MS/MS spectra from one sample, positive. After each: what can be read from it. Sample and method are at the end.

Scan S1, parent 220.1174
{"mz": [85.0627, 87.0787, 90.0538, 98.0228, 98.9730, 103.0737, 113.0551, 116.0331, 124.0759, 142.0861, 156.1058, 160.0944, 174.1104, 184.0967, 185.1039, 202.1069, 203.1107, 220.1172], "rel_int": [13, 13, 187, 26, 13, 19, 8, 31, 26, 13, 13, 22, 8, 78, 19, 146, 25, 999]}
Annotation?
C9H17NO5, seen as [M+H]+. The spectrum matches pantothenic acid, CC(C)(CO)C(O)C(=O)NCCC(=O)O (MSI level 2). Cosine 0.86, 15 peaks. Observed at 98 s.
Assigned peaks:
  220.1172 C9H18NO5+ precursor
  202.1069 C9H16NO4+
  184.0967 C9H14NO3+
  142.0861 C7H12NO2+
  124.0759 C7H10NO+
  116.0331 C4H6NO3+
  98.0228 C4H4NO2+
  90.0538 C3H8NO2+

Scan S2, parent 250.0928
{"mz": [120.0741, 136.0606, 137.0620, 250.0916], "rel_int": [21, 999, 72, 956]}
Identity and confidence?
Composition C10H12N5O3+; not identified further. Confidence 1.00. Observed at 99 s.
Assigned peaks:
  250.0916 C10H12N5O3+ precursor
  136.0606 C5H6N5+
Ranked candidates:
  30% Adenosine, Nc1ncnc2c1ncn2C1OC(CO)C(O)C1O as [M+H-H2O]+
  7% Nc1ncnc2c1ncn2C1OC(CO)=CC1O as [M+H]+
  5% 5-(6-aminopurin-9-yl)-3-hydroxyoxolane-2-carbaldehyde, Nc1ncnc2c1ncn2C1CC(O)C(C=O)O1 as [M+H]+
  58% other

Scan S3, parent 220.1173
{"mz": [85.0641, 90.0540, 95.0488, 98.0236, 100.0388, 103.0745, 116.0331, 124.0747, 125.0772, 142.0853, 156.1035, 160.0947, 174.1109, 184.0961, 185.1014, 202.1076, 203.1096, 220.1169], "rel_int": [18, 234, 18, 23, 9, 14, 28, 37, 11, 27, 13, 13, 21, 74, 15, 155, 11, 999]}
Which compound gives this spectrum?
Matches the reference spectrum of pantothenic acid. Formula C9H17NO5, ion [M+H]+, structure CC(C)(CO)C(O)C(=O)NCCC(=O)O. (Organic oxygen compounds > Organooxygen compounds). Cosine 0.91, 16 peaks. Observed at 100 s.
Assigned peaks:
  220.1169 C9H18NO5+ precursor
  202.1076 C9H16NO4+
  184.0961 C9H14NO3+
  174.1109 C8H16NO3+
  142.0853 C7H12NO2+
  124.0747 C7H10NO+
  116.0331 C4H6NO3+
  103.0745 C5H11O2+
  100.0388 C4H6NO2+
  98.0236 C4H4NO2+
  95.0488 C6H7O+
  90.0540 C3H8NO2+
  85.0641 C5H9O+

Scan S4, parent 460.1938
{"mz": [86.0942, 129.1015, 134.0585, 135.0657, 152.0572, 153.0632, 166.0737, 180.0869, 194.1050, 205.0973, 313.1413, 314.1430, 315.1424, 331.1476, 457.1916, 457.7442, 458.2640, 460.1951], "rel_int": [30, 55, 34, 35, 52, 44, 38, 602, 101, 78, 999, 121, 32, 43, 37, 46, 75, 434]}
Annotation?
C20H25N7O6, seen as [M+H]+; assigned to 5-methyltetrahydrofolic acid, CN1c2c(nc(N)[nH]c2=O)NCC1CNc1ccc(C(=O)NC(CCC(=O)O)C(=O)O)cc1. Likely class: Pteridines and derivatives. Confidence 0.92. Observed at 104 s.
Assigned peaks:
  460.1951 C20H26N7O6+ precursor
  205.0973 C11H13N2O2+
  194.1050 C10H14N2O2+•
  129.1015 C6H13N2O+
Ranked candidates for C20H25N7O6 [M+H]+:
  92% 5-methyltetrahydrofolic acid, CN1c2c(nc(N)[nH]c2=O)NCC1CNc1ccc(C(=O)NC(CCC(=O)O)C(=O)O)cc1
  8% other

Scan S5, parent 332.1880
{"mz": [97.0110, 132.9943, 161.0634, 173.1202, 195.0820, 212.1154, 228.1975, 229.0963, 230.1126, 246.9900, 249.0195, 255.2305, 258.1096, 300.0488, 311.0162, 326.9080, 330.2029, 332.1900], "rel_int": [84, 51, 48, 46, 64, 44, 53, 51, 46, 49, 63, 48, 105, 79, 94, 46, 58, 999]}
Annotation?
Unassigned. Observed at 171 s.

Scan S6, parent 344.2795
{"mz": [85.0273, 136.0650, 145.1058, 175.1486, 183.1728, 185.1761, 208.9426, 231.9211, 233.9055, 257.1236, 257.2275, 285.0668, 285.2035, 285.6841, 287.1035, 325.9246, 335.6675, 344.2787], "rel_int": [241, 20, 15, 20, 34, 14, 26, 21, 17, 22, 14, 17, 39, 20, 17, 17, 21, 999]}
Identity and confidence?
Composition C19H38NO4+; not identified further. Likely class: Fatty Acyls. Confidence 0.99. Observed at 196 s.
Assigned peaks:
  344.2787 C19H38NO4+ precursor
  285.2035 C16H29O4+
  183.1728 C12H23O+
  85.0273 C4H5O2+

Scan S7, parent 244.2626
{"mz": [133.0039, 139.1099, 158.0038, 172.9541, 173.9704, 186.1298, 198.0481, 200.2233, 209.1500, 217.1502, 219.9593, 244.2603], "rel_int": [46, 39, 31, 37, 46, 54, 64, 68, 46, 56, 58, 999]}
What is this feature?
Unknown. Observed at 199 s.

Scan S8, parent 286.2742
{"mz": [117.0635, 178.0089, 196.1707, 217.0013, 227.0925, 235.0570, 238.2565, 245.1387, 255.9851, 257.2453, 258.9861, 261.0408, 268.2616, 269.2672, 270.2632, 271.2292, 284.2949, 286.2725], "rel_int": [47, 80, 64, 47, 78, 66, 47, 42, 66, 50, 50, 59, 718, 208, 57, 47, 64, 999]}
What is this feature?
Ion C17H36NO2+, likely [M+H]+ of C17H35NO2; structure open. Confidence 0.95. Observed at 202 s.
Assigned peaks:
  286.2725 C17H36NO2+ precursor
  268.2616 C17H34NO+
  257.2453 C16H33O2+

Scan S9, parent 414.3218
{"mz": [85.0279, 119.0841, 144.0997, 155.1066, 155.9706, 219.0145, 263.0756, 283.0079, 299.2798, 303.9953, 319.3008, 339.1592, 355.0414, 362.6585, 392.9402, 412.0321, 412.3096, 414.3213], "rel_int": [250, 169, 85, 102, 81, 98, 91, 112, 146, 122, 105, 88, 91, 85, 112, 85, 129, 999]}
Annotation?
acylcarnitine; CAR 16:1;O; C23H43NO5; [M+H]+. Observed at 206 s.
Assigned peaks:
  414.3213 C23H44NO5+ precursor
  155.1066 C9H15O2+
  119.0841 C9H11+
  85.0279 C4H5O2+

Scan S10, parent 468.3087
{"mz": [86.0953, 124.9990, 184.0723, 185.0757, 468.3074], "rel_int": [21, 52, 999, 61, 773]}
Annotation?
Composition C22H47NO7P+; not identified further. Likely class: Glycerophospholipids. Confidence 1.00. Observed at 209 s.
Assigned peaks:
  468.3074 C22H47NO7P+ precursor
  184.0723 C5H15NO4P+
  124.9990 C2H6O4P+

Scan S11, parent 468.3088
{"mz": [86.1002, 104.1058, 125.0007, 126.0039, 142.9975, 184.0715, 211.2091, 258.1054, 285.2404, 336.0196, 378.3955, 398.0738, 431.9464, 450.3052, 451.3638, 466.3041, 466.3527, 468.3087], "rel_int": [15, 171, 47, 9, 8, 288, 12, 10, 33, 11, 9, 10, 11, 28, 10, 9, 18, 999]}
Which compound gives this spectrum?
Lipid: LPC 14:0 (C22H46NO7P, [M+H]+). The spectrum gives chain length, not branching or attachment site. Observed at 218 s.
Assigned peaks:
  468.3087 C22H47NO7P+ precursor
  285.2404 C17H33O3+
  184.0715 C5H15NO4P+
  104.1058 C5H14NO+

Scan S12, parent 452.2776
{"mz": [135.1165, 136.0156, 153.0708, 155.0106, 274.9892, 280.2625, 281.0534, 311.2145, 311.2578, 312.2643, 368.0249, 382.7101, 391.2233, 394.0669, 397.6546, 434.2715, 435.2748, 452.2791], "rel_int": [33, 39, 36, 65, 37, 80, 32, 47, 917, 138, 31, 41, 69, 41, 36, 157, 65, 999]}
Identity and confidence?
[M+H]+ of LPE 16:1, C21H42NO7P (rule-based lipid annotation). Observed at 225 s.
Assigned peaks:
  452.2791 C21H43NO7P+ precursor
  391.2233 C19H36O6P+
  311.2578 C19H35O3+
  280.2625 C18H34NO+
  155.0106 C3H8O5P+
  136.0156 C3H7NO3P+

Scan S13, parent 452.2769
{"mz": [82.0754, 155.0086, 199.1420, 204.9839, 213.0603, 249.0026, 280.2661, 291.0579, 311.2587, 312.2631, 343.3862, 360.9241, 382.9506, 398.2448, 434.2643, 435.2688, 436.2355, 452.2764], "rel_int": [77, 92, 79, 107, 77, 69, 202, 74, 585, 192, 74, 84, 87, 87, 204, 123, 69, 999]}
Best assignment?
Fragments are those of a lysophosphatidylethanolamine. Mass fits LPE 16:1, C21H42NO7P, as [M+H]+. Double-bond position and branching are not determined. Observed at 226 s.
Assigned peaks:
  452.2764 C21H43NO7P+ precursor
  434.2643 C21H41NO6P+
  398.2448 C21H37NO4P+
  155.0086 C3H8O5P+

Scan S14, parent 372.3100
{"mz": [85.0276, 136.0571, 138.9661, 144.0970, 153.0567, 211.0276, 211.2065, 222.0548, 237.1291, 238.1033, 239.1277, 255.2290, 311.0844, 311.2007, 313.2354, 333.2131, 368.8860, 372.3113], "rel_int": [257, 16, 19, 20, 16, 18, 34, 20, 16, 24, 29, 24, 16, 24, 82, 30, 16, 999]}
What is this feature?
Composition C21H42NO4+; not identified further. Likely class: Fatty Acyls. Confidence 0.99. Observed at 232 s.
Assigned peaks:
  372.3113 C21H42NO4+ precursor
  313.2354 C18H33O4+
  255.2290 C16H31O2+
  85.0276 C4H5O2+

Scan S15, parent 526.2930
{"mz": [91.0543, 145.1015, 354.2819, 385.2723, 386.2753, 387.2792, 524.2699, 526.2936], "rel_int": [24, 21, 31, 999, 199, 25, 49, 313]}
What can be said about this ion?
[M+H]+ of LPE 22:6, C27H44NO7P (rule-based lipid annotation). Double-bond position and branching are not determined. Observed at 237 s.
Assigned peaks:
  526.2936 C27H45NO7P+ precursor
  385.2723 C25H37O3+

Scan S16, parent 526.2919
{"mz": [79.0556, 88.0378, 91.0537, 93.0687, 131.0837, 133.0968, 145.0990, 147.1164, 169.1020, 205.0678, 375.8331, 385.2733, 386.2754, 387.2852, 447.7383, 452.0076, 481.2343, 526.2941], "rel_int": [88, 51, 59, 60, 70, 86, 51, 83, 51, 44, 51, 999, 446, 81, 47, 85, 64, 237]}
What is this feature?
LPE 22:6, C27H44NO7P, [M+H]+; lysophosphatidylethanolamine by its class-specific fragments. Observed at 238 s.
Assigned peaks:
  526.2941 C27H45NO7P+ precursor
  481.2343 C25H38O7P+
  387.2852 C25H39O3+
  385.2733 C25H37O3+
  147.1164 C11H15+
  93.0687 C7H9+
  91.0537 C7H7+

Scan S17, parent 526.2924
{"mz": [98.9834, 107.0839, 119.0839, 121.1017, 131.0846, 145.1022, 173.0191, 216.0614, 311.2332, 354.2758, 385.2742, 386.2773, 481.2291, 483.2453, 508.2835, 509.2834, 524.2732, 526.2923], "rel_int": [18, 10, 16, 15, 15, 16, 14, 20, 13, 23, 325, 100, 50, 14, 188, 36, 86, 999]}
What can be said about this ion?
[M+H]+ of LPE 22:6, C27H44NO7P (rule-based lipid annotation). Double-bond position and branching are not determined. Observed at 242 s.
Assigned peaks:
  526.2923 C27H45NO7P+ precursor
  483.2453 C25H40O7P+
  385.2742 C25H37O3+
  311.2332 C15H36O4P+
  216.0614 C5H15NO6P+
  173.0191 C3H10O6P+
  131.0846 C10H11+
  119.0839 C9H11+
  98.9834 H4O4P+

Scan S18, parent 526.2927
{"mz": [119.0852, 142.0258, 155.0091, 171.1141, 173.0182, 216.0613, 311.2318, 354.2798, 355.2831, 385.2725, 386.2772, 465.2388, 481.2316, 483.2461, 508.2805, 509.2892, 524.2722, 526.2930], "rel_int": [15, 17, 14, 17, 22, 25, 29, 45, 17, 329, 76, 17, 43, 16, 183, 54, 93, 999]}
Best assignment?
LPE 22:6, C27H44NO7P, [M+H]+; lysophosphatidylethanolamine by its class-specific fragments. Observed at 243 s.
Assigned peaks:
  526.2930 C27H45NO7P+ precursor
  509.2892 C27H44NO6P+•
  508.2805 C27H43NO6P+
  483.2461 C25H40O7P+
  481.2316 C25H38O7P+
  465.2388 C25H38O6P+
  385.2725 C25H37O3+
  311.2318 C15H36O4P+
  216.0613 C5H15NO6P+
  155.0091 C3H8O5P+
  142.0258 C2H9NO4P+
  119.0852 C9H11+

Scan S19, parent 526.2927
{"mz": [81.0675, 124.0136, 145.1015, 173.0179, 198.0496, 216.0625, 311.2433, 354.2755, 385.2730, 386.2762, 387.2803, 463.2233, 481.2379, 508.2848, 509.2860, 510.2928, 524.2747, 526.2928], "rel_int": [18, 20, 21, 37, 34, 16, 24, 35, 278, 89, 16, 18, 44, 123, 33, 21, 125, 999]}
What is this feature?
Fragments are those of a lysophosphatidylethanolamine. Mass fits LPE 22:6, C27H44NO7P, as [M+H]+. Observed at 244 s.
Assigned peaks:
  526.2928 C27H45NO7P+ precursor
  463.2233 C25H36O6P+
  385.2730 C25H37O3+
  216.0625 C5H15NO6P+
  145.1015 C11H13+

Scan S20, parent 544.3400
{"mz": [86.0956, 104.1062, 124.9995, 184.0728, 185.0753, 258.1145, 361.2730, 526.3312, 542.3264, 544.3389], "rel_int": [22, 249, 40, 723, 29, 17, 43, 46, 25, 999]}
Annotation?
Level 3: LPC 20:4 | C28H50NO7P | [M+H]+. Observed at 245 s.
Assigned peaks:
  544.3389 C28H51NO7P+ precursor
  361.2730 C23H37O3+
  184.0728 C5H15NO4P+
  124.9995 C2H6O4P+
  104.1062 C5H14NO+

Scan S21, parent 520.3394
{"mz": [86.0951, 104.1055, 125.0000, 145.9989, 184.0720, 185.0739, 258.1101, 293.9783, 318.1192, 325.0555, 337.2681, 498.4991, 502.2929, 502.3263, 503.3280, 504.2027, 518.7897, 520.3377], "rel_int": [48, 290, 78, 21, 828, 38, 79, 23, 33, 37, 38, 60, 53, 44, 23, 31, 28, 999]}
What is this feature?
Fragments are those of a lysophosphatidylcholine. Mass fits LPC 18:2, C26H50NO7P, as [M+H]+. Observed at 246 s.
Assigned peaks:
  520.3377 C26H51NO7P+ precursor
  502.3263 C26H49NO6P+
  184.0720 C5H15NO4P+
  125.0000 C2H6O4P+
  104.1055 C5H14NO+
  86.0951 C5H12N+

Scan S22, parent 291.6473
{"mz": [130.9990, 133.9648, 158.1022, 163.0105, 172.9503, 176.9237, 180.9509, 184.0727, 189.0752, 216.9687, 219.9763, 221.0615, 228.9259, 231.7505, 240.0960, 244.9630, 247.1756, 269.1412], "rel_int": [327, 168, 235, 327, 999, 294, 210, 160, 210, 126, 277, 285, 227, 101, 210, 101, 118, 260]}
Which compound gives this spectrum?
No annotation. Observed at 246 s.

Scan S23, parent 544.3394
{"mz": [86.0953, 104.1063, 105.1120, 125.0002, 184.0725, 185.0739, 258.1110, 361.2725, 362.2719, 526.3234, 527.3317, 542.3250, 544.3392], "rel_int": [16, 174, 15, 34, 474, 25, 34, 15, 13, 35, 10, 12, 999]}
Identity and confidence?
Level 3: LPC 20:4 | C28H50NO7P | [M+H]+. Observed at 246 s.
Assigned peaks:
  544.3392 C28H51NO7P+ precursor
  526.3234 C28H49NO6P+
  258.1110 C15H16NO3+
  184.0725 C5H15NO4P+
  125.0002 C2H6O4P+
  104.1063 C5H14NO+

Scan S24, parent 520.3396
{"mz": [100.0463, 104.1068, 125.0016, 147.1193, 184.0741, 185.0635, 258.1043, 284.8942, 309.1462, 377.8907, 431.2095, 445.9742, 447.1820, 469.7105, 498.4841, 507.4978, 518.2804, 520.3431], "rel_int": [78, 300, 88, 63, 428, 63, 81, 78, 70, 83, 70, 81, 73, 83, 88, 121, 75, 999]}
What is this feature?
LPC 18:2, C26H50NO7P, [M+H]+; lysophosphatidylcholine by its class-specific fragments. Observed at 247 s.
Assigned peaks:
  520.3431 C26H51NO7P+ precursor
  309.1462 C13H26O6P+
  184.0741 C12H10NO+
  104.1068 C5H14NO+

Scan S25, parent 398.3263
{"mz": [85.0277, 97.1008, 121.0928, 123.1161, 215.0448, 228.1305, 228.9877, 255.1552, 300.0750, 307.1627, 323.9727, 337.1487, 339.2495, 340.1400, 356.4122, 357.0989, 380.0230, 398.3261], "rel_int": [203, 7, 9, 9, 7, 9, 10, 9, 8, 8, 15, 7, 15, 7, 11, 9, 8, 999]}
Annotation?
Composition C23H44NO4+; not identified further. Likely class: Fatty Acyls. Confidence 0.98. Observed at 248 s.
Assigned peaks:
  398.3261 C23H44NO4+ precursor
  339.2495 C20H35O4+
  123.1161 C9H15+
  85.0277 C4H5O2+

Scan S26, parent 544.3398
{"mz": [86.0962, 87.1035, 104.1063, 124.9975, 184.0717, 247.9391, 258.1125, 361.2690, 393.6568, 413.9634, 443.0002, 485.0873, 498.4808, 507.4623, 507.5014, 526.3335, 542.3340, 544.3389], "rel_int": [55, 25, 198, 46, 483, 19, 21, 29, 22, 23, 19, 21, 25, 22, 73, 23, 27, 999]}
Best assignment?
LPC 20:4, C28H50NO7P, [M+H]+; lysophosphatidylcholine by its class-specific fragments. Observed at 248 s.
Assigned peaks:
  258.1125 C15H16NO3+
  184.0717 C5H15NO4P+
  104.1063 C5H14NO+
  86.0962 C5H12N+

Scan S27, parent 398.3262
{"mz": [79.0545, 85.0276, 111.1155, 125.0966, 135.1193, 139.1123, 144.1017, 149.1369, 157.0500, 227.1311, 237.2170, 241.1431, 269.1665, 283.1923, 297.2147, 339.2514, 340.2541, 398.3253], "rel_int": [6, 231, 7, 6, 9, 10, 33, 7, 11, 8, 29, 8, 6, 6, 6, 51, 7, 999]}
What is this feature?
acylcarnitine; CAR 16:1; C23H43NO4; [M+H]+. Observed at 251 s.
Assigned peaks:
  398.3253 C23H44NO4+ precursor
  339.2514 C20H35O4+
  144.1017 C7H14NO2+
  85.0276 C4H5O2+

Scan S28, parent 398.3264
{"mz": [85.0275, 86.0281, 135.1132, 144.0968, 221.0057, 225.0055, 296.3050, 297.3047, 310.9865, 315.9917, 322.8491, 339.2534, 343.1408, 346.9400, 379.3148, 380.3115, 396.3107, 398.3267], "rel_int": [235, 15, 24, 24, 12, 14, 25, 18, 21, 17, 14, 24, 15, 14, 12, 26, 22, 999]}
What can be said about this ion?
Composition C23H44NO4+; not identified further. Likely class: Fatty Acyls. Confidence 0.97. Observed at 255 s.
Assigned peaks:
  398.3267 C23H44NO4+ precursor
  380.3115 C23H42NO3+
  339.2534 C20H35O4+
  85.0275 C4H5O2+

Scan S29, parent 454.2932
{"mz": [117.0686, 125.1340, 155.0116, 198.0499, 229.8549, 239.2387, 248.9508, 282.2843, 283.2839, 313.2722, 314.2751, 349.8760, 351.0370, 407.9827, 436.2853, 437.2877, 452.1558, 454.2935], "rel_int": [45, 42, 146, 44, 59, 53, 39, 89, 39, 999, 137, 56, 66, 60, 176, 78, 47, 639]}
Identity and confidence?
Fragments are those of a lysophosphatidylethanolamine. Mass fits LPE 16:0, C21H44NO7P, as [M+H]+. Observed at 255 s.
Assigned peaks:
  454.2935 C21H45NO7P+ precursor
  313.2722 C19H37O3+
  117.0686 C9H9+

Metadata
Sample origin: Mus musculus
MS platform: Bruker impact HD (Q-TOF)
Study design: Untargeted metabolomics of maternal and fetal samples from mice at embryonic day 15.5 in a maternal immune stimulation (MIA) pregnancy model.
Time: embryonic day 15.5
Dataset: Maternal and fetal metabolites during MIA (mosue) E15.5
Accession: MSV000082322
